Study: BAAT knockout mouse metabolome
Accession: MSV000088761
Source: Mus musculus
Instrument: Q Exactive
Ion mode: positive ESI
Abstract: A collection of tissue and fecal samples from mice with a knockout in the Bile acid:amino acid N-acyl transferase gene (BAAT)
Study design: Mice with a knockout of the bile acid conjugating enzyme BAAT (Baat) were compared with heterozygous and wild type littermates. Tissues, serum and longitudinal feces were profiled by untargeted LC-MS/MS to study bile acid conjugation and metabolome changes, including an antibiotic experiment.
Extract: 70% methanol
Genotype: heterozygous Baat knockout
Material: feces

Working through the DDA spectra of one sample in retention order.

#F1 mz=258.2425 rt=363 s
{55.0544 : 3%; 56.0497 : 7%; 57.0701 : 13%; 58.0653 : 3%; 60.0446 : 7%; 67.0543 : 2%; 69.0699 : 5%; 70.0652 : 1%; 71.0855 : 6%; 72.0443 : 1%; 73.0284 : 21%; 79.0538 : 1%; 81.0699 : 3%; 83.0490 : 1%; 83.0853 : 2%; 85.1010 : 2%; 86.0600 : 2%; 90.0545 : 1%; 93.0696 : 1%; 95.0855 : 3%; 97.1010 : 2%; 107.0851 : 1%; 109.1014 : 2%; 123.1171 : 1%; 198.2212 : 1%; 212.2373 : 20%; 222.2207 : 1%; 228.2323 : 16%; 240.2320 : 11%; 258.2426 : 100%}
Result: The ion is C15H32NO2+. Estimated probability 1.00.
Peak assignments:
258.2426: C15H32NO2+ (precursor)
240.2320: C15H30NO+ loss of H2O
228.2323: C14H30NO+ loss of CH2O
222.2207: C15H28N+ loss of 2 H2O
212.2373: C14H30N+ loss of CH2O2
198.2212: C13H28N+ loss of C2H4O2
123.1171: C9H15+
109.1014: C8H13+
97.1010: C7H13+
95.0855: C7H11+
93.0696: C7H9+
90.0545: C3H8NO2+
86.0600: C4H8NO+
85.1010: C6H13+
83.0853: C6H11+
83.0490: C5H7O+
81.0699: C6H9+
73.0284: C3H5O2+
72.0443: C3H6NO+
71.0855: C5H11+
70.0652: C4H8N+
69.0699: C5H9+
67.0543: C5H7+
60.0446: C2H6NO+
58.0653: C3H8N+
57.0701: C4H9+
56.0497: C3H6N+
55.0544: C4H7+

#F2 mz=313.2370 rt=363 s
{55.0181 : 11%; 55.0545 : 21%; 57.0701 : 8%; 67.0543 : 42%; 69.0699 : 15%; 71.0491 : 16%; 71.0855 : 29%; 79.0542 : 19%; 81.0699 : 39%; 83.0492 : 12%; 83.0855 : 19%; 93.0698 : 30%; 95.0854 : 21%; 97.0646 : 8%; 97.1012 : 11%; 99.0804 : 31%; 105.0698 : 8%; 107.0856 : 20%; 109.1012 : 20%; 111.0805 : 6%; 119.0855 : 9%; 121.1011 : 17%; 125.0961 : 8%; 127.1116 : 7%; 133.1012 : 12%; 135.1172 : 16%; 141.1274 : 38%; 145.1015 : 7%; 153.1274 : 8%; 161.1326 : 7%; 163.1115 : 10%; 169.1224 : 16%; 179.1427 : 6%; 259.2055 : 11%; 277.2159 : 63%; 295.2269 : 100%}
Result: Level 3: related to FA 18:3;O, with +H2O (+18.0106 Da). (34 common, 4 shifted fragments) That gives C18H33O4+. Reads as water added: a hydrated form, or a less dehydrated ion of the same compound. The scaffold is a hypothesis.
Peak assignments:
295.2269: C18H31O3+ loss of H2O
277.2159: C18H29O2+ loss of 2 H2O
179.1427: C12H19O+
169.1224: C10H17O2+
163.1115: C11H15O+
161.1326: C12H17+
153.1274: C10H17O+
145.1015: C11H13+
141.1274: C9H17O+
135.1172: C10H15+
133.1012: C10H13+
127.1116: C8H15O+
125.0961: C8H13O+
121.1011: C9H13+
119.0855: C9H11+
111.0805: C7H11O+
109.1012: C8H13+
107.0856: C8H11+
105.0698: C8H9+
99.0804: C6H11O+
97.1012: C7H13+
97.0646: C6H9O+
95.0854: C7H11+
93.0698: C7H9+
83.0855: C6H11+
83.0492: C5H7O+
81.0699: C6H9+
79.0542: C6H7+
71.0855: C5H11+
71.0491: C4H7O+
69.0699: C5H9+
67.0543: C5H7+
57.0701: C4H9+
55.0545: C4H7+

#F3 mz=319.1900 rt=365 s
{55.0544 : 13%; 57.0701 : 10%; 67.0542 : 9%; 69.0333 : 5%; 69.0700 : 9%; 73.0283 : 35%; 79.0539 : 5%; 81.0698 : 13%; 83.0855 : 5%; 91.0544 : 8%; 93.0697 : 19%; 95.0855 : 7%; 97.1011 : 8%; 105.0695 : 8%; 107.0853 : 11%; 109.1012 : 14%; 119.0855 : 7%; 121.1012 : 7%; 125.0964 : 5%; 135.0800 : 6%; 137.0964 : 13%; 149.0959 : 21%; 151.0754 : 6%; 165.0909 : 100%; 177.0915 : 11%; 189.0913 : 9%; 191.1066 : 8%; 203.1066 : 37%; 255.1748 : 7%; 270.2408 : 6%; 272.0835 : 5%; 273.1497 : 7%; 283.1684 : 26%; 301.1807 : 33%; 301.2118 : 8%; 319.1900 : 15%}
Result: The ion is C19H27O4+. Estimated probability 1.00.
Peak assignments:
319.1900: C19H27O4+ (precursor)
301.1807: C19H25O3+ loss of H2O
283.1684: C19H23O2+ loss of 2 H2O
255.1748: C18H23O+ loss of CH2O2 + H2O
203.1066: C13H15O2+
191.1066: C12H15O2+
189.0913: C12H13O2+
177.0915: C11H13O2+
165.0909: C10H13O2+
151.0754: C9H11O2+
149.0959: C10H13O+
137.0964: C9H13O+
135.0800: C9H11O+
125.0964: C8H13O+
121.1012: C9H13+
119.0855: C9H11+
109.1012: C8H13+
107.0853: C8H11+
105.0695: C8H9+
97.1011: C7H13+
95.0855: C7H11+
93.0697: C7H9+
91.0544: C7H7+
83.0855: C6H11+
81.0698: C6H9+
79.0539: C6H7+
73.0283: C3H5O2+
69.0700: C5H9+
69.0333: C4H5O+
67.0542: C5H7+
57.0701: C4H9+
55.0544: C4H7+

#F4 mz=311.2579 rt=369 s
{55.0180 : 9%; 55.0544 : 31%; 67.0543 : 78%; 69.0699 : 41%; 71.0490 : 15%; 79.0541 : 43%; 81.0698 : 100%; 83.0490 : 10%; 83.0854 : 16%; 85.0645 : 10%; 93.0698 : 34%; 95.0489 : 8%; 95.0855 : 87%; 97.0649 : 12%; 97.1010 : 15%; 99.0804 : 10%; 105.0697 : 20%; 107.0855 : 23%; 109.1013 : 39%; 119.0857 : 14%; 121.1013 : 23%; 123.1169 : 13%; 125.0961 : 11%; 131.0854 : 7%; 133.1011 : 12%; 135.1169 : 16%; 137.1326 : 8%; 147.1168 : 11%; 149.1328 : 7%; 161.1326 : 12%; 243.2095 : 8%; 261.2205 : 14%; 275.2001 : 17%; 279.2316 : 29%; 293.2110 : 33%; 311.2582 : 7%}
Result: The ion is C19H35O3+. Estimated probability 1.00.
Peak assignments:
311.2582: C19H35O3+ (precursor)
279.2316: C18H31O2+ loss of CH4O
261.2205: C18H29O+ loss of CH6O2
243.2095: C18H27+ loss of CH8O3
161.1326: C12H17+
149.1328: C11H17+
147.1168: C11H15+
137.1326: C10H17+
135.1169: C10H15+
133.1011: C10H13+
131.0854: C10H11+
125.0961: C8H13O+
123.1169: C9H15+
121.1013: C9H13+
119.0857: C9H11+
109.1013: C8H13+
107.0855: C8H11+
105.0697: C8H9+
99.0804: C6H11O+
97.1010: C7H13+
97.0649: C6H9O+
95.0855: C7H11+
95.0489: C6H7O+
93.0698: C7H9+
85.0645: C5H9O+
83.0854: C6H11+
83.0490: C5H7O+
81.0698: C6H9+
79.0541: C6H7+
71.0490: C4H7O+
69.0699: C5H9+
67.0543: C5H7+
55.0544: C4H7+
55.0180: C3H3O+

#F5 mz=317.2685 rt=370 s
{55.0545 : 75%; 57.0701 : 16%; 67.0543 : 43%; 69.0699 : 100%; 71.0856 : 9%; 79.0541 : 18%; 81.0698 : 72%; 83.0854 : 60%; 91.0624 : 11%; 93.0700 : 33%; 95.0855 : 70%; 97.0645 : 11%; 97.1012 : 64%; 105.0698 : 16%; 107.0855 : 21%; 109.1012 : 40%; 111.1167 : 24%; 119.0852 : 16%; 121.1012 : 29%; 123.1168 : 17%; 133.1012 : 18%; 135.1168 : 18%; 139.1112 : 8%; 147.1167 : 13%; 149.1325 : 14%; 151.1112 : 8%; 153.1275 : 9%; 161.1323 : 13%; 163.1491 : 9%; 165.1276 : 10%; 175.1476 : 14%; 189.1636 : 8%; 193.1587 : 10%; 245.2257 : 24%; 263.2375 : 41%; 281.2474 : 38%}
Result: C18H36O4, [M+H]+: 9,10-Dihydroxystearic acid or an isomer (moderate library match). CCCCCCCCC(O)C(O)CCCCCCCC(=O)O Lipid shorthand: FA 18:0;O2. Branching and double-bond position are not determined by this spectrum.
Peak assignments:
263.2375: C18H31O+ loss of 3 H2O
109.1012: C8H13+
97.1012: C7H13+
95.0855: C7H11+
83.0854: C6H11+
81.0698: C6H9+
71.0856: C5H11+
69.0699: C5H9+
67.0543: C5H7+
57.0701: C4H9+
55.0545: C4H7+

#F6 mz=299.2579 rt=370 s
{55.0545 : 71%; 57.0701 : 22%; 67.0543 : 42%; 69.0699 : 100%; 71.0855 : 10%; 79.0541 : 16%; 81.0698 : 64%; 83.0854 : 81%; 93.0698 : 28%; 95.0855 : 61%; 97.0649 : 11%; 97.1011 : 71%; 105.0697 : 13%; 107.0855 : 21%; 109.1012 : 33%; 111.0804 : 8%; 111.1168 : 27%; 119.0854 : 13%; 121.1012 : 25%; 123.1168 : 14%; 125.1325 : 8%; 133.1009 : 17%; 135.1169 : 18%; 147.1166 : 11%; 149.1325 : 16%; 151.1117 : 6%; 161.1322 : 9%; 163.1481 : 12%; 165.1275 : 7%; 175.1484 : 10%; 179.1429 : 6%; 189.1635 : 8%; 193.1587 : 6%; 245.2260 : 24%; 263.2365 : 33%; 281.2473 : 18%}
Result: The ion is C18H35O3+. Estimated probability 1.00.
Peak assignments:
281.2473: C18H33O2+ loss of H2O
263.2365: C18H31O+ loss of 2 H2O
245.2260: C18H29+ loss of 3 H2O
163.1481: C12H19+
161.1322: C12H17+
151.1117: C10H15O+
149.1325: C11H17+
147.1166: C11H15+
135.1169: C10H15+
133.1009: C10H13+
125.1325: C9H17+
123.1168: C9H15+
121.1012: C9H13+
119.0854: C9H11+
111.1168: C8H15+
111.0804: C7H11O+
109.1012: C8H13+
107.0855: C8H11+
105.0697: C8H9+
97.1011: C7H13+
97.0649: C6H9O+
95.0855: C7H11+
93.0698: C7H9+
83.0854: C6H11+
81.0698: C6H9+
79.0541: C6H7+
71.0855: C5H11+
69.0699: C5H9+
67.0543: C5H7+
57.0701: C4H9+
55.0545: C4H7+

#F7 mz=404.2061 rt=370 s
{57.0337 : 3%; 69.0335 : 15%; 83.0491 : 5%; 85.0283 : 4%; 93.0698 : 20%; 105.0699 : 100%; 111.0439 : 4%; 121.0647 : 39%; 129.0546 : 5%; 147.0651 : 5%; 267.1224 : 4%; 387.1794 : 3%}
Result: C22H30NO6+; most likely C22H26O6 as [M+NH4]+. No structure assigned. Estimated probability 0.97.
Peak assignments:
147.0651: C6H11O4+
129.0546: C6H9O3+
121.0647: C8H9O+
105.0699: C8H9+
93.0698: C7H9+
85.0283: C4H5O2+
83.0491: C5H7O+
69.0335: C4H5O+
Possible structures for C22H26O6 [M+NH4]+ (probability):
Cc1ccc(C2OC3COC(c4ccc(C)cc4)OC3C(C(O)CO)O2)cc1 (47%)
Cc1ccc(C2OCC(C(O)C(O)C3COC(c4ccc(C)cc4)O3)O2)cc1 (9%)
Cc1ccccc1C1OC2COC(c3ccccc3C)OC2C(C(O)CO)O1 (4%)
Cc1ccc(C2OCC(C3OC(c4ccc(C)cc4)OC3C(O)CO)O2)cc1 (3%)
something else (37%)

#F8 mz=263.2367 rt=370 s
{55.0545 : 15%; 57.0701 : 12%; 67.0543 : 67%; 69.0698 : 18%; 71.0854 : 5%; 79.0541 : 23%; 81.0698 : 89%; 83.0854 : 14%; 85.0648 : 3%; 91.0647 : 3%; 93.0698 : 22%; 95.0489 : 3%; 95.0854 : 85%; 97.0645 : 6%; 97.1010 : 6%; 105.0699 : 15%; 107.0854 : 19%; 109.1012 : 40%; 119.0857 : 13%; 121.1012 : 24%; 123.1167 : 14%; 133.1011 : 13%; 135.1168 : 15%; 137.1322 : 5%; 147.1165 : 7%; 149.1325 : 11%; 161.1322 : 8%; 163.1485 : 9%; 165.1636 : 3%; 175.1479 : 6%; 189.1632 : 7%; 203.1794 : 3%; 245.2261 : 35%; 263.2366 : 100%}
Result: The ion is C18H31O+. Estimated probability 1.00. Possibly an in-source product of F5.
Peak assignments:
263.2366: C18H31O+ (precursor)
245.2261: C18H29+ loss of H2O
189.1632: C14H21+ loss of C4H10O
175.1479: C13H19+ loss of C5H12O
163.1485: C12H19+
161.1322: C12H17+
149.1325: C11H17+
147.1165: C11H15+
137.1322: C10H17+
135.1168: C10H15+
133.1011: C10H13+
123.1167: C9H15+
121.1012: C9H13+
119.0857: C9H11+
109.1012: C8H13+
107.0854: C8H11+
105.0699: C8H9+
97.1010: C7H13+
97.0645: C6H9O+
95.0854: C7H11+
93.0698: C7H9+
83.0854: C6H11+
81.0698: C6H9+
79.0541: C6H7+
71.0854: C5H11+
69.0698: C5H9+
67.0543: C5H7+
57.0701: C4H9+
55.0545: C4H7+

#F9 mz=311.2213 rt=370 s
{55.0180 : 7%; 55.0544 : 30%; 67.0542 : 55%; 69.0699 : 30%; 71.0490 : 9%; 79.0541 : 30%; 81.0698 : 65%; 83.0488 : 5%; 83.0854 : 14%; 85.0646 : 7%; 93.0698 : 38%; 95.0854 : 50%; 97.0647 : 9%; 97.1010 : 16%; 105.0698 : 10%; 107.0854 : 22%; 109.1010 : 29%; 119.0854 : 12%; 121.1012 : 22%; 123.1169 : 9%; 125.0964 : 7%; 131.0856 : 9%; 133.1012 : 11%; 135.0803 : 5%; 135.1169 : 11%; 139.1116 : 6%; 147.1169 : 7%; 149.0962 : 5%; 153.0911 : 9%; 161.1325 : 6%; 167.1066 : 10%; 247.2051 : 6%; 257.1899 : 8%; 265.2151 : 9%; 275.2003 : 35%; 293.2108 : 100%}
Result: The ion is C18H31O4+. Estimated probability 1.00.
Peak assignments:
293.2108: C18H29O3+ loss of H2O
275.2003: C18H27O2+ loss of 2 H2O
265.2151: C17H29O2+ loss of CH2O2
257.1899: C18H25O+ loss of 3 H2O
247.2051: C17H27O+ loss of CH2O2 + H2O
167.1066: C10H15O2+
161.1325: C12H17+
153.0911: C9H13O2+
149.0962: C10H13O+
147.1169: C11H15+
139.1116: C9H15O+
135.1169: C10H15+
135.0803: C9H11O+
133.1012: C10H13+
131.0856: C10H11+
125.0964: C8H13O+
123.1169: C9H15+
121.1012: C9H13+
119.0854: C9H11+
109.1010: C8H13+
107.0854: C8H11+
105.0698: C8H9+
97.1010: C7H13+
97.0647: C6H9O+
95.0854: C7H11+
93.0698: C7H9+
85.0646: C5H9O+
83.0854: C6H11+
83.0488: C5H7O+
81.0698: C6H9+
79.0541: C6H7+
71.0490: C4H7O+
69.0699: C5H9+
67.0542: C5H7+
55.0544: C4H7+
55.0180: C3H3O+

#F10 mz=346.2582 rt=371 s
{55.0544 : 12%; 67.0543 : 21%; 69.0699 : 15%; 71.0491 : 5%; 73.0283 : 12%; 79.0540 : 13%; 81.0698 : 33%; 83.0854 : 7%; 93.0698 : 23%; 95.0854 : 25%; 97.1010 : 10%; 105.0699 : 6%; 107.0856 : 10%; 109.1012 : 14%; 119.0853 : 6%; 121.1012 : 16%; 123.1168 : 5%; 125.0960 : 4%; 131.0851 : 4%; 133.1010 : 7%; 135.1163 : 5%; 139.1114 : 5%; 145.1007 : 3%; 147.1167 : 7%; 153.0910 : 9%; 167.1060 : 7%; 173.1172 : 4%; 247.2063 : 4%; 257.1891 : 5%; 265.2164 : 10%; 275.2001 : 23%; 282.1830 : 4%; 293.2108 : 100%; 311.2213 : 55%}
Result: Level 3: related to the [M+NH4]+ ion of alprostadil, CCCCCC(O)C=CC1C(O)CC(=O)C1CCCCCCC(=O)O, with -C2H2 (-26.0157 Da). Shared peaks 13, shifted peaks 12. Likely C18H32O5, observed as [M+NH4]+. The scaffold is a hypothesis.
Peak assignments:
311.2213: C18H31O4+ loss of H2O + NH3
293.2108: C18H29O3+ loss of 2 H2O + NH3
275.2001: C18H27O2+ loss of H9NO3
265.2164: C17H29O2+ loss of CH7NO3
257.1891: C18H25O+ loss of H11NO4
247.2063: C17H27O+ loss of CH9NO4
147.1167: C11H15+
145.1007: C11H13+
135.1163: C10H15+
133.1010: C10H13+
131.0851: C10H11+
123.1168: C9H15+
121.1012: C9H13+
119.0853: C9H11+
109.1012: C8H13+
107.0856: C8H11+
105.0699: C8H9+
97.1010: C7H13+
95.0854: C7H11+
93.0698: C7H9+
83.0854: C6H11+
81.0698: C6H9+
79.0540: C6H7+
69.0699: C5H9+
67.0543: C5H7+
55.0544: C4H7+

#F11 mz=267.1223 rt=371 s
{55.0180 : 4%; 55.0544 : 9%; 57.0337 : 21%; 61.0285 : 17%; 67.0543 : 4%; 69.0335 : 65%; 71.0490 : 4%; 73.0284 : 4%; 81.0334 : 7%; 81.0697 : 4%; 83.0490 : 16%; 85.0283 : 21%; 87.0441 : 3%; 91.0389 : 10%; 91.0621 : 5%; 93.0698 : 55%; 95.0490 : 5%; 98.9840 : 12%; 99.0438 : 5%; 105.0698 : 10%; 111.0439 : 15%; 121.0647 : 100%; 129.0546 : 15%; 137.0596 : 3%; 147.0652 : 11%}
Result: The ion is C14H19O5+. Estimated probability 1.00.
Peak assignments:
147.0652: C6H11O4+
129.0546: C6H9O3+
121.0647: C8H9O+
111.0439: C6H7O2+
105.0698: C8H9+
99.0438: C5H7O2+
95.0490: C6H7O+
93.0698: C7H9+
91.0389: C3H7O3+
85.0283: C4H5O2+
83.0490: C5H7O+
81.0697: C6H9+
81.0334: C5H5O+
71.0490: C4H7O+
69.0335: C4H5O+
61.0285: C2H5O2+
57.0337: C3H5O+
55.0544: C4H7+
55.0180: C3H3O+
Possible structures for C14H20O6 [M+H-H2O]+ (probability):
Cc1ccc(C2OC(CO)C(O)C(C(O)CO)O2)cc1 (6%)
Cc1ccc(C2OCC(O)C(C(O)C(O)CO)O2)cc1 (6%)
something else (88%)

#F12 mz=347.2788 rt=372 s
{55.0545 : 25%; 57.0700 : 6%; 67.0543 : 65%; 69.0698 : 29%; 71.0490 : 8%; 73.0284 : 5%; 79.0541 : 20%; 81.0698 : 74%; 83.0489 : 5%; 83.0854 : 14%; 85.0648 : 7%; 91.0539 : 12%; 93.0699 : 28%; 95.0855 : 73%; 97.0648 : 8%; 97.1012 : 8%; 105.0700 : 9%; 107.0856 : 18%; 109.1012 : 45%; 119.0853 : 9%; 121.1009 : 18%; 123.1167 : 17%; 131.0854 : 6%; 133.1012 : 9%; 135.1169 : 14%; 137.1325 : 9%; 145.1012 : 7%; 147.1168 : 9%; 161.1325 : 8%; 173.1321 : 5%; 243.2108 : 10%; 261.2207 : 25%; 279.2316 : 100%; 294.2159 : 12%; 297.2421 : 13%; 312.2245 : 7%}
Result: C19H39O5+; most likely C19H38O5 as [M+H]+. No structure assigned. Estimated probability 0.97.
Peak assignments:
297.2421: C18H33O3+ loss of CH6O2
279.2316: C18H31O2+ loss of CH8O3
261.2207: C18H29O+ loss of CH10O4
243.2108: C18H27+
173.1321: C13H17+
161.1325: C12H17+
147.1168: C11H15+
145.1012: C11H13+
137.1325: C10H17+
135.1169: C10H15+
133.1012: C10H13+
131.0854: C10H11+
123.1167: C9H15+
121.1009: C9H13+
119.0853: C9H11+
109.1012: C8H13+
107.0856: C8H11+
105.0700: C8H9+
97.1012: C7H13+
97.0648: C6H9O+
95.0855: C7H11+
93.0699: C7H9+
91.0539: C7H7+
85.0648: C5H9O+
83.0854: C6H11+
83.0489: C5H7O+
81.0698: C6H9+
79.0541: C6H7+
73.0284: C3H5O2+
71.0490: C4H7O+
69.0698: C5H9+
67.0543: C5H7+
57.0700: C4H9+
55.0545: C4H7+
Possible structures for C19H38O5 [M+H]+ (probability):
methyl (9S,12S,13S)-9,12,13-trihydroxyoctadecanoate, CCCCCC(O)C(O)CCC(O)CCCCCCCC(=O)OC (30%)
methyl 9,10,13-trihydroxyoctadecanoate, CCCCCC(O)CCC(O)C(O)CCCCCCCC(=O)OC (5%)
methyl 9,10,12-trihydroxyoctadecanoate, CCCCCCC(O)CC(O)C(O)CCCCCCCC(=O)OC (3%)
CCCCCC(O)C(O)CC(O)CCCCCCCCC(=O)OC (in silico) (3%)
something else (59%)

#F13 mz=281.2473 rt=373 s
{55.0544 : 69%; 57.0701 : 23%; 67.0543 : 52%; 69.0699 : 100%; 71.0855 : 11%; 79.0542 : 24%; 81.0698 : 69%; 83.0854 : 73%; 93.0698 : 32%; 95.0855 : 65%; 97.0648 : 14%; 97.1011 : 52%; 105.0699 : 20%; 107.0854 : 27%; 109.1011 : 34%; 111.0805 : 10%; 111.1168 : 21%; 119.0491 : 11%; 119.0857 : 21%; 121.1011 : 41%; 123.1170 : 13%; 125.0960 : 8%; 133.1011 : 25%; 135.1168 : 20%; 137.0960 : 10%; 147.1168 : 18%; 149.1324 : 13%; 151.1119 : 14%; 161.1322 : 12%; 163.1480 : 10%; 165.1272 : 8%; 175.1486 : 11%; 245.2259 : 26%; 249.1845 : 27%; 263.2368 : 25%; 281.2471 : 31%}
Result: The ion is C18H33O2+. Estimated probability 1.00.
Peak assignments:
281.2471: C18H33O2+ (precursor)
263.2368: C18H31O+ loss of H2O
245.2259: C18H29+ loss of 2 H2O
165.1272: C11H17O+
163.1480: C12H19+
151.1119: C10H15O+
149.1324: C11H17+
147.1168: C11H15+
137.0960: C9H13O+
135.1168: C10H15+
133.1011: C10H13+
125.0960: C8H13O+
123.1170: C9H15+
121.1011: C9H13+
119.0857: C9H11+
111.1168: C8H15+
111.0805: C7H11O+
109.1011: C8H13+
107.0854: C8H11+
105.0699: C8H9+
97.1011: C7H13+
97.0648: C6H9O+
95.0855: C7H11+
93.0698: C7H9+
83.0854: C6H11+
81.0698: C6H9+
79.0542: C6H7+
71.0855: C5H11+
69.0699: C5H9+
67.0543: C5H7+
57.0701: C4H9+
55.0544: C4H7+

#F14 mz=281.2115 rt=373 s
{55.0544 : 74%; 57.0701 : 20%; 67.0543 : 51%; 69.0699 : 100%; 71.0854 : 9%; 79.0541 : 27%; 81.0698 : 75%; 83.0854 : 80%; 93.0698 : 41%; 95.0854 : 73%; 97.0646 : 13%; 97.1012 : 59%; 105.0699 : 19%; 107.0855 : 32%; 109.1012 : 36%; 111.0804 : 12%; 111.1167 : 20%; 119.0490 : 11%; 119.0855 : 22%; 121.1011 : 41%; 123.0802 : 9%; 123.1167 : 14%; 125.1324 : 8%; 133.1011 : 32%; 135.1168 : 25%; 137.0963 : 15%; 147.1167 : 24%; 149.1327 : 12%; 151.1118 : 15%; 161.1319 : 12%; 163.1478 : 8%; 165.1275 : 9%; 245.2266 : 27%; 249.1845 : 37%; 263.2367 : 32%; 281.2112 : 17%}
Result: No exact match. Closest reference: MG 16:1 ([M+H-H2O]+ 311.2581), shifted by -30.0470 (-C2H6). 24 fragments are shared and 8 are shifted. Ion formula C17H29O3+. Treat the relationship as a lead only.
Peak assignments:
281.2112: C17H29O3+ (precursor)
163.1478: C12H19+
151.1118: C10H15O+
149.1327: C11H17+
147.1167: C11H15+
137.0963: C9H13O+
135.1168: C10H15+
133.1011: C10H13+
125.1324: C9H17+
123.1167: C9H15+
123.0802: C8H11O+
121.1011: C9H13+
119.0855: C9H11+
111.1167: C8H15+
111.0804: C7H11O+
109.1012: C8H13+
107.0855: C8H11+
105.0699: C8H9+
97.1012: C7H13+
97.0646: C6H9O+
95.0854: C7H11+
93.0698: C7H9+
83.0854: C6H11+
81.0698: C6H9+
79.0541: C6H7+
71.0854: C5H11+
69.0699: C5H9+
67.0543: C5H7+
57.0701: C4H9+
55.0544: C4H7+

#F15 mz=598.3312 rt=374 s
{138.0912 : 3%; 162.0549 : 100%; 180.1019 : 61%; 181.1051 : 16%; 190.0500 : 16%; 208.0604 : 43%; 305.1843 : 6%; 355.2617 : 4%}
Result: No confident match or formula.

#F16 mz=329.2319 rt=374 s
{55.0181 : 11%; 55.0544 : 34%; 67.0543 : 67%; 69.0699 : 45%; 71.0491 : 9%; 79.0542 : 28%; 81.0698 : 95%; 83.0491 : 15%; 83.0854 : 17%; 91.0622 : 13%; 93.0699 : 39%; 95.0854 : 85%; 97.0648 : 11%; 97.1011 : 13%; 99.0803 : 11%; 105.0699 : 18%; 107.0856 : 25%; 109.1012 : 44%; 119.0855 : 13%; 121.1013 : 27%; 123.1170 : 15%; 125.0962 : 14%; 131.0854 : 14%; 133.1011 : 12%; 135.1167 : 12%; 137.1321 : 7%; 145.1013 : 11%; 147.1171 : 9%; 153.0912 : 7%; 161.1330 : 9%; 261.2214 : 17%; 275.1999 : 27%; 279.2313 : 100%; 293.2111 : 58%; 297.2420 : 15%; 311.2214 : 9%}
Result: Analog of FA 18:2;O; mass difference +31.9898, +O2. (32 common, 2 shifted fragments) Ion C18H33O5+, neutral C18H32O5. Probably two more oxygens; the site is not known. The link is tentative.
Peak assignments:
311.2214: C18H31O4+ loss of H2O
293.2111: C18H29O3+ loss of 2 H2O
275.1999: C18H27O2+ loss of 3 H2O
161.1330: C12H17+
153.0912: C9H13O2+
147.1171: C11H15+
145.1013: C11H13+
137.1321: C10H17+
135.1167: C10H15+
133.1011: C10H13+
131.0854: C10H11+
125.0962: C8H13O+
123.1170: C9H15+
121.1013: C9H13+
119.0855: C9H11+
109.1012: C8H13+
107.0856: C8H11+
105.0699: C8H9+
99.0803: C6H11O+
97.1011: C7H13+
97.0648: C6H9O+
95.0854: C7H11+
93.0699: C7H9+
83.0854: C6H11+
83.0491: C5H7O+
81.0698: C6H9+
79.0542: C6H7+
71.0491: C4H7O+
69.0699: C5H9+
67.0543: C5H7+
55.0544: C4H7+
55.0181: C3H3O+

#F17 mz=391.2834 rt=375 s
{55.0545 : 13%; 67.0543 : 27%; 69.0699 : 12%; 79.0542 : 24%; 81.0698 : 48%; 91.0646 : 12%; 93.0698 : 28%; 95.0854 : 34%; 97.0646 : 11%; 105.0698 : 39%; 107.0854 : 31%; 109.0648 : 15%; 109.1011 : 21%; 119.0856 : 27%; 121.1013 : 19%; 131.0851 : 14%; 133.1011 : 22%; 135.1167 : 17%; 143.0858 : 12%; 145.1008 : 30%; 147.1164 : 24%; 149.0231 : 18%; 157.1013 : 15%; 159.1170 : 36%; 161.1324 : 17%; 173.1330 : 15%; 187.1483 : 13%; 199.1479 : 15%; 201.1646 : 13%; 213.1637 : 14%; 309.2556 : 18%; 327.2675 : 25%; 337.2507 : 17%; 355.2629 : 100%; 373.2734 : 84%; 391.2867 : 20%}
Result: C24H39O4+; most likely C24H38O4 as [M+H]+. No structure assigned. Class: Steroids and steroid derivatives. Estimated probability 0.78.
Peak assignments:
391.2867: C24H39O4+ (precursor)
373.2734: C24H37O3+ loss of H2O
355.2629: C24H35O2+ loss of 2 H2O
327.2675: C23H35O+ loss of CH2O2 + H2O
213.1637: C16H21+
201.1646: C15H21+
199.1479: C15H19+
187.1483: C14H19+
173.1330: C13H17+
161.1324: C12H17+
159.1170: C12H15+
157.1013: C12H13+
149.0231: C8H5O3+
147.1164: C11H15+
145.1008: C11H13+
143.0858: C11H11+
135.1167: C10H15+
133.1011: C10H13+
131.0851: C10H11+
121.1013: C9H13+
119.0856: C9H11+
109.1011: C8H13+
109.0648: C7H9O+
107.0854: C8H11+
105.0698: C8H9+
97.0646: C6H9O+
95.0854: C7H11+
93.0698: C7H9+
81.0698: C6H9+
79.0542: C6H7+
69.0699: C5H9+
67.0543: C5H7+
55.0545: C4H7+
Possible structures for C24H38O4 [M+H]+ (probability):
CC(CCC(=O)O)C1CCC2C3CC(=O)C4CC(O)CCC4(C)C3CCC12C (9%)
3beta,7beta-Dihydroxychol-5-en-24-oic Acid, CC(CCC(=O)O)C1CCC2C3C(O)C=C4CC(O)CCC4(C)C3CCC12C (5%)
something else (86%)

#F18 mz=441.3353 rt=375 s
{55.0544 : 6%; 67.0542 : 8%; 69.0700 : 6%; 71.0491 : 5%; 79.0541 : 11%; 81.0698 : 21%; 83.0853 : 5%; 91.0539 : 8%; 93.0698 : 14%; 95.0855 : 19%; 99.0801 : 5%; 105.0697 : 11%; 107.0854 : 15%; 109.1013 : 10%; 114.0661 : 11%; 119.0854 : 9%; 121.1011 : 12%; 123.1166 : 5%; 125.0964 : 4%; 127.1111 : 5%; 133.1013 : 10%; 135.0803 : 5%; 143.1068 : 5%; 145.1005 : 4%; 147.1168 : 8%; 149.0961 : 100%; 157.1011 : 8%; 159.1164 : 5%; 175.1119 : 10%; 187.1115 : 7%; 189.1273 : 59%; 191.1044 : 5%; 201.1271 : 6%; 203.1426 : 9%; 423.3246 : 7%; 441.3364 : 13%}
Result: The ion is C29H45O3+. Estimated probability 0.99.
Peak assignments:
441.3364: C29H45O3+ (precursor)
423.3246: C29H43O2+ loss of H2O
203.1426: C14H19O+
201.1271: C14H17O+
189.1273: C13H17O+
187.1115: C13H15O+
175.1119: C12H15O+
159.1164: C12H15+
157.1011: C12H13+
149.0961: C10H13O+
147.1168: C11H15+
145.1005: C11H13+
143.1068: C8H15O2+
135.0803: C9H11O+
133.1013: C10H13+
127.1111: C8H15O+
125.0964: C8H13O+
123.1166: C9H15+
121.1011: C9H13+
119.0854: C9H11+
109.1013: C8H13+
107.0854: C8H11+
105.0697: C8H9+
99.0801: C6H11O+
95.0855: C7H11+
93.0698: C7H9+
91.0539: C7H7+
83.0853: C6H11+
81.0698: C6H9+
79.0541: C6H7+
71.0491: C4H7O+
69.0700: C5H9+
67.0542: C5H7+
55.0544: C4H7+
